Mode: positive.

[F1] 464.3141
strong (>30%): 292.301 [C20H38N+ (loss of C3H9O6P)]
medium (5-30%): 98.986 [H4O4P+] 155.014 171.119 293.305 310.312 [C20H40NO+ (loss of C3H7O5P)] 361.202 390.273 446.305 [C23H45NO5P+ (loss of H2O)] 447.303 464.312 [C23H47NO6P+ precursor]
weak (<5%): 311.316 391.275 419.181
Annotation?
C23H47NO6P+; most likely C23H46NO6P as [M+H]+. No structure assigned. Class: Glycerophospholipids. Retention time: 436 s.
Candidates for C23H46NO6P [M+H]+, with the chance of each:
- CCCCCC=CCC=CCCCCCCCCNCCOP(=O)(O)OCC(O)CO (in silico) 0.14
- none of these 0.86

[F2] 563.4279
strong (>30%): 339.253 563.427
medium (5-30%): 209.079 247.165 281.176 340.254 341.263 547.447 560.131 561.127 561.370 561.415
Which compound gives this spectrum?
Unknown. Retention time: 540 s.

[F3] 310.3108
strong (>30%): 69.072 79.057 81.070 [C6H9+] 82.946 83.086 [C6H11+] 88.077 [C4H10NO+] 97.064 97.101 [C7H13+] 102.093 [C5H12NO+] 111.077 135.117 [C10H15+ (loss of C10H25NO)] 200.202 [C12H26NO+ (loss of C8H14)] 268.305 310.311 [C20H40NO+ precursor]
Annotation?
Ion formula C20H40NO+; adduct and structure open. Retention time: 584 s.

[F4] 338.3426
strong (>30%): 69.071 [C5H9+] 81.070 [C6H9+] 83.087 [C6H11+] 93.071 [C7H9+] 95.086 [C7H11+] 97.065 [C6H9O+] 97.102 [C7H13+] 100.076 [C5H10NO+] 109.102 [C8H13+] 111.081 [C7H11O+] 111.118 [C8H15+] 114.092 [C6H12NO+] 121.102 [C9H13+] 125.096 128.108 [C7H14NO+] 135.118 [C10H15+] 149.132 [C11H17+ (loss of C11H27NO)] 303.307 [C22H39+ (loss of H2O + NH3)] 338.341 [C22H44NO+ precursor]
medium (5-30%): 107.087 [C8H11+] 123.117 [C9H15+] 139.113 [C9H15O+ (loss of C13H29N)]
Best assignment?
[M+H]+ of FA 22:1 amide, C22H43NO; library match, given at the level the spectrum supports. Belongs to fatty acid amide. Retention time: 612 s.

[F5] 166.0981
strong (>30%): 124.088 [C6H10N3+ (loss of C2H2O)]
medium (5-30%): 83.061 [C4H7N2+ (loss of C4H5NO)] 125.090 148.087 [C8H10N3+ (loss of H2O)] 164.143
weak (<5%): 67.054 107.058 121.088 149.100
Which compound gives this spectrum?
C8H12N3O+; most likely C8H11N3O as [M+H]+. No structure assigned. Class: Organonitrogen compounds. Retention time: 784 s.
Candidates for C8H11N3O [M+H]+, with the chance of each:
- N-(4,6-dimethylpyrimidin-2-yl)acetamide, CC(=O)Nc1nc(C)cc(C)n1 0.05
- N-(2,5-dimethylpyrimidin-4-yl)acetamide, CC(=O)Nc1nc(C)ncc1C (in silico) 0.05
- none of these 0.90

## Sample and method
Species: Homo sapiens
Instrument: maXis
Run details: material: blood plasma; extract: ethanol-water (9:1); clinical group: HIV infection; method: C18 reverse phase, positive ESI, Bruker maXis Impact HD
Data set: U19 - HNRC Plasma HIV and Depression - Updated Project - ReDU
